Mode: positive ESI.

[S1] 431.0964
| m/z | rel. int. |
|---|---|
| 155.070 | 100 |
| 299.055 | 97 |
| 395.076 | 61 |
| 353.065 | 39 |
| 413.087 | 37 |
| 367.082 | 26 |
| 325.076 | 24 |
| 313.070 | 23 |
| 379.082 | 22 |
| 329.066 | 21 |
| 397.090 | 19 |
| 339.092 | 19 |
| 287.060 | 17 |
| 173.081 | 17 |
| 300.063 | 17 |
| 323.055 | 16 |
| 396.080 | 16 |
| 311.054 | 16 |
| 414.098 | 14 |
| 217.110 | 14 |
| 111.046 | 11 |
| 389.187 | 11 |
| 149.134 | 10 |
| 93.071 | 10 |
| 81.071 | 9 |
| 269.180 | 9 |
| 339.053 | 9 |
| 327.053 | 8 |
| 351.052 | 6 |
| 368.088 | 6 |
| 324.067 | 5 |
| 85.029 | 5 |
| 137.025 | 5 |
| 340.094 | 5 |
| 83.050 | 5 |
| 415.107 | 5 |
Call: Composition C21H19O10+; not identified further. Likely class: Flavonoids. May be an in-source fragment. RT 3.2 min.
Peak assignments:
  83.050 = C5H7O+
  85.029 = C4H5O2+
  155.070 = C8H11O3+
  299.055 = C16H11O6+
  300.063 = C16H12O6+•
  313.070 = C17H13O6+
  323.055 = C18H11O6+
  329.066 = C17H13O7+
  351.052 = C19H11O7+ (C2H8O3 lost)
  353.065 = C19H13O7+ (C2H6O3 lost)
  367.082 = C20H15O7+ (CH2O2 + H2O lost)
  395.076 = C21H15O8+ (2 H2O lost)
  413.087 = C21H17O9+ (H2O lost)

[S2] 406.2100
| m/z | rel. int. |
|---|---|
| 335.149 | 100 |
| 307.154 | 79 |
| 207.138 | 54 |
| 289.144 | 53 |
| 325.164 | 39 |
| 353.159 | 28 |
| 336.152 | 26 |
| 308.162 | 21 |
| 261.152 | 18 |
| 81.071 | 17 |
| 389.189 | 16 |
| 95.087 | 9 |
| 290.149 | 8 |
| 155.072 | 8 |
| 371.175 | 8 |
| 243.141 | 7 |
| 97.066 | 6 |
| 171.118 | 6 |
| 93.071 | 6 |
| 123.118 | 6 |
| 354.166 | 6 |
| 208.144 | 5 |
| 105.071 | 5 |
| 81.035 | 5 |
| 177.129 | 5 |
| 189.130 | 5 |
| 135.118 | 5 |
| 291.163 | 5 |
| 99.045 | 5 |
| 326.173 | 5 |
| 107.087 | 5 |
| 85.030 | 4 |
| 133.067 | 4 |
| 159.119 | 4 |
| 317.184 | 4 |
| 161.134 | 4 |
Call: C18H32NO9+; most likely C18H28O9 as [M+NH4]+. No structure assigned. RT 3.3 min.
Peak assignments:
  81.035 = C5H5O+
  85.030 = C4H5O2+
  95.087 = C7H11+
  105.071 = C8H9+
  107.087 = C8H11+
  123.118 = C9H15+
  135.118 = C10H15+
  155.072 = C8H11O3+
  171.118 = C13H15+
  207.138 = C13H19O2+
  289.144 = C17H21O4+
  307.154 = C17H23O5+ (CH9NO4 lost)
  308.162 = C17H24O5+•
  325.164 = C17H25O6+ (CH7NO3 lost)
  335.149 = C18H23O6+ (H9NO3 lost)
  353.159 = C18H25O7+ (2 H2O + NH3 lost)

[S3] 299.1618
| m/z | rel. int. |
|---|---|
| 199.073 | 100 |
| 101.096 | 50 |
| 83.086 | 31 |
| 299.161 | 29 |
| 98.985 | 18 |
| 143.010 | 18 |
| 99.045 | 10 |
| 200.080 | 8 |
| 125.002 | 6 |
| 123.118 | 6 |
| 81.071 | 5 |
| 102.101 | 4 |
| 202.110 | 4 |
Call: Level 3: C12H27O6P | [M+H]+ | Bis(2-butoxyethyl) hydrogen phosphate or isomer | CCCCOCCOP(=O)(O)OCCOCCCC. RT 3.3 min.
Peak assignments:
  83.086 = C6H11+
  98.985 = H4O4P+
  101.096 = C6H13O+
  143.010 = C2H8O5P+
  199.073 = C6H16O5P+
  299.161 = precursor

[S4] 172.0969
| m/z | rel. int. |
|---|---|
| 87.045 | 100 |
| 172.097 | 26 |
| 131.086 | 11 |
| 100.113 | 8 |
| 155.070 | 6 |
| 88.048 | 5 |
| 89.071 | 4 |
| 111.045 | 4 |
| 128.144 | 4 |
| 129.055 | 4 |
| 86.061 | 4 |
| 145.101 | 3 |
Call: Composition C8H14NO3+; not identified further. RT 3.3 min.
Peak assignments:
  87.045 = C4H7O2+ (C4H7NO lost)
  100.113 = C6H14N+ (C2O3 lost)
  111.045 = C6H7O2+ (C2H7NO lost)
  155.070 = C8H11O3+ (NH3 lost)
  172.097 = precursor

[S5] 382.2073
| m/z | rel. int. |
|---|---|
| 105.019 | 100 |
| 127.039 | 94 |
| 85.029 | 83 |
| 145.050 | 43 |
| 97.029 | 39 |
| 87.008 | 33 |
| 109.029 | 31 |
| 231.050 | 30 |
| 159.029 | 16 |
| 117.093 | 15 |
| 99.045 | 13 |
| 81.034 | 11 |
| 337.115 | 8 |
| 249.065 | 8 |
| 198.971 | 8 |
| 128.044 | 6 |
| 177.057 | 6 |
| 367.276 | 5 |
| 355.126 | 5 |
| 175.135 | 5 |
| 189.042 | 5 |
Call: C16H32NO9+; most likely C16H28O9 as [M+NH4]+. No structure assigned. Likely class: Fatty Acyls. RT 3.3 min.
Peak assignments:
  81.034 = C5H5O+
  85.029 = C4H5O2+
  87.008 = C3H3O3+
  97.029 = C5H5O2+
  99.045 = C5H7O2+
  105.019 = C3H5O4+
  109.029 = C6H5O2+
  127.039 = C6H7O3+
  145.050 = C6H9O4+
  159.029 = C6H7O5+

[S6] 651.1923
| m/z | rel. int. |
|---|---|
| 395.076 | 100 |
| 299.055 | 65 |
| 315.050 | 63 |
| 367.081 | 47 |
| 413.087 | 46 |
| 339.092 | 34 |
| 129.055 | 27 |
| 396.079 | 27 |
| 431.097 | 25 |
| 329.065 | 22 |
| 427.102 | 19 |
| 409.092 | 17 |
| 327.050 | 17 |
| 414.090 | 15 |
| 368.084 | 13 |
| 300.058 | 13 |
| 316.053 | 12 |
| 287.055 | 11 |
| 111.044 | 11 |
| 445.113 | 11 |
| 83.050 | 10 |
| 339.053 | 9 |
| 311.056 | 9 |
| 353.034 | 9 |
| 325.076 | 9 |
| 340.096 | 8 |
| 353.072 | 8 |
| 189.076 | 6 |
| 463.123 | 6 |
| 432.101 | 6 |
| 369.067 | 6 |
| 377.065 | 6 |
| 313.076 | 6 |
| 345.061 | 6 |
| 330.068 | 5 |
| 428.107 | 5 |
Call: C30H35O16+; most likely C30H34O16 as [M+H]+. No structure assigned. Likely class: Flavonoids. RT 3.4 min.
Peak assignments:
  83.050 = C5H7O+
  111.044 = C6H7O2+
  129.055 = C6H9O3+
  189.076 = C8H13O5+
  287.055 = C15H11O6+
  299.055 = C16H11O6+
  311.056 = C17H11O6+
  313.076 = C10H17O11+
  315.050 = C16H11O7+
  325.076 = C11H17O11+
  327.050 = C17H11O7+
  329.065 = C17H13O7+
  339.053 = C18H11O7+
  339.092 = C12H19O11+
  345.061 = C17H13O8+
  353.072 = C12H17O12+
  367.081 = C20H15O7+
  369.067 = C12H17O13+
  395.076 = C21H15O8+
  409.092 = C22H17O8+
  413.087 = C21H17O9+
  427.102 = C22H19O9+
  431.097 = C21H19O10+
  445.113 = C22H21O10+
  463.123 = C22H23O11+

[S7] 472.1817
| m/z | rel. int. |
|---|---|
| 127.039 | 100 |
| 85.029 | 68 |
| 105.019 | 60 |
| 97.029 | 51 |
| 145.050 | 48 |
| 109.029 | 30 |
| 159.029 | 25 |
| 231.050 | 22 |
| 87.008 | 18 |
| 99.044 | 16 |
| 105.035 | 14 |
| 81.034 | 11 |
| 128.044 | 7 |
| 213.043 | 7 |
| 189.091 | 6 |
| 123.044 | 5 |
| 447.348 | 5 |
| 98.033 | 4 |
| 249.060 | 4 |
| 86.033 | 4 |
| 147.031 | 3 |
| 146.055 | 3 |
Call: C21H30NO11+; most likely C21H26O11 as [M+NH4]+. No structure assigned. RT 3.4 min.
Peak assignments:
  81.034 = C5H5O+
  85.029 = C4H5O2+
  87.008 = C3H3O3+
  97.029 = C5H5O2+
  99.044 = C5H7O2+
  105.019 = C3H5O4+
  109.029 = C6H5O2+
  123.044 = C7H7O2+
  127.039 = C6H7O3+
  145.050 = C6H9O4+
  159.029 = C6H7O5+
  189.091 = C12H13O2+
  231.050 = C9H11O7+
  249.060 = C9H13O8+

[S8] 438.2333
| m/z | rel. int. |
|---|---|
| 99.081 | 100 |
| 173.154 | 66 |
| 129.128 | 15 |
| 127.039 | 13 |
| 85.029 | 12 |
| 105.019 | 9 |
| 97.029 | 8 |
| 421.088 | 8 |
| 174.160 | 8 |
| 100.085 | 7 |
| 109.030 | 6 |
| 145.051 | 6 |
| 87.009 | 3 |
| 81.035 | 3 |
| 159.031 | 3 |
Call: C19H36NO10+; most likely C19H32O10 as [M+NH4]+. No structure assigned. RT 3.4 min.
Peak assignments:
  85.029 = C4H5O2+
  97.029 = C5H5O2+
  99.081 = C6H11O+
  105.019 = C3H5O4+
  127.039 = C6H7O3+
  129.128 = C8H17O+
  173.154 = C10H21O2+

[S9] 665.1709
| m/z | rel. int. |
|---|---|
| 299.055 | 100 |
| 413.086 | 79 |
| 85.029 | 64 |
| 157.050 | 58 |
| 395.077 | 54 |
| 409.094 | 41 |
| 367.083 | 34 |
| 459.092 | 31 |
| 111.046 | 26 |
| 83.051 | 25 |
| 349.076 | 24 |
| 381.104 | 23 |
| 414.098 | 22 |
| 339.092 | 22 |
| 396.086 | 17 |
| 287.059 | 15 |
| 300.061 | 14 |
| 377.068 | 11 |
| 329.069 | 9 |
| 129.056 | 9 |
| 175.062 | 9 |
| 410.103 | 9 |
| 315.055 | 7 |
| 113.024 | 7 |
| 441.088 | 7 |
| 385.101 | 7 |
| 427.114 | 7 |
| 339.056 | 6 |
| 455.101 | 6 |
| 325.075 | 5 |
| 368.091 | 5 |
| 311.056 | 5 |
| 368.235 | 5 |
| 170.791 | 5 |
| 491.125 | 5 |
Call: C30H33O17+; most likely C30H32O17 as [M+H]+. No structure assigned. RT 3.5 min.
Peak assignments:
  85.029 = C4H5O2+
  113.024 = C5H5O3+
  157.050 = C7H9O4+
  299.055 = C16H11O6+
  311.056 = C17H11O6+
  339.056 = C11H15O12+
  339.092 = C12H19O11+
  349.076 = C13H17O11+
  367.083 = C20H15O7+
  377.068 = C21H13O7+
  381.104 = C14H21O12+
  395.077 = C21H15O8+
  396.086 = C21H16O8+•
  409.094 = C22H17O8+
  413.086 = C21H17O9+
  441.088 = C15H21O15+
  459.092 = C22H19O11+

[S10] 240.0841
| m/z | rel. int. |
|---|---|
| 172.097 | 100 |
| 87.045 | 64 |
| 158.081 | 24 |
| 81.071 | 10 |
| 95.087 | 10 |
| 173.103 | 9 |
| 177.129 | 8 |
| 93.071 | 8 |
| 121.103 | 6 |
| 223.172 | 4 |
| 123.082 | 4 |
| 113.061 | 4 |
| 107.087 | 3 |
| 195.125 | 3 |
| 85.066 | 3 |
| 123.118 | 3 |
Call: C9H15NNaO5+; most likely C9H15NO5 as [M+Na]+. No structure assigned. Likely class: Carboxylic acids and derivatives. Another ion of the same compound would help confirm this. RT 3.6 min.
Peak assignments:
  87.045 = C4H7O2+
  158.081 = C7H12NO3+ (C2H3NaO2 lost)
  172.097 = C8H14NO3+ (CHNaO2 lost)

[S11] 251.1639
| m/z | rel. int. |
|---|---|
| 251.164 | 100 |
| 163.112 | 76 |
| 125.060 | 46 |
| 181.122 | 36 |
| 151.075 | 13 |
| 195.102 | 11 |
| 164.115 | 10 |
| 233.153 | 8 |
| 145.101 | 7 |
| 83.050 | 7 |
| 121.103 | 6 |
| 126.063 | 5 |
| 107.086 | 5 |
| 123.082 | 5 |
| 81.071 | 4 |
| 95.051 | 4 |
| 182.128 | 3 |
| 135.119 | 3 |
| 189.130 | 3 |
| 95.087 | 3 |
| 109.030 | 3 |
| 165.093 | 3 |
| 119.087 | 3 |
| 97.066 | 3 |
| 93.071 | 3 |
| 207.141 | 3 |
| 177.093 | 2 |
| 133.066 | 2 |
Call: Composition C15H23O3+; not identified further. RT 3.6 min.
Peak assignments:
  83.050 = C5H7O+
  107.086 = C8H11+
  125.060 = C7H9O2+
  145.101 = C11H13+
  151.075 = C9H11O2+
  163.112 = C11H15O+ (C4H8O2 lost)
  181.122 = C11H17O2+ (C4H6O lost)
  195.102 = C11H15O3+ (C4H8 lost)
  233.153 = C15H21O2+ (H2O lost)
  251.164 = precursor

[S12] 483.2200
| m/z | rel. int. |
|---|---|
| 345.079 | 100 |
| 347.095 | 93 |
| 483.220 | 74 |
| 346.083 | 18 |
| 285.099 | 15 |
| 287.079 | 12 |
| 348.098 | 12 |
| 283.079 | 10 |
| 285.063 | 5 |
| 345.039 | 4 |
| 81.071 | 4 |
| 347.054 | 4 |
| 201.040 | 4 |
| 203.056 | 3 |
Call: C22H36NaO10+; most likely C22H36O10 as [M+Na]+. No structure assigned. RT 3.6 min.
Possible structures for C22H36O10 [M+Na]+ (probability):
  C=CC(C)(CCC=C(C)C)OC1OC(COC(=O)CC(C)(O)CC(=O)O)C(O)C(O)C1O (0.30)
  not listed (0.70)
Peak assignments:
  283.079 = C11H16NaO7+
  285.099 = C13H17O7+
  345.079 = C12H18NaO10+
  347.095 = C12H20NaO10+
  483.220 = precursor

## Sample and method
Organism: Zea mays
Instrument: Q-Exactive
Run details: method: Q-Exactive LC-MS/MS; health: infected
Project: 3D-Maize I
Repository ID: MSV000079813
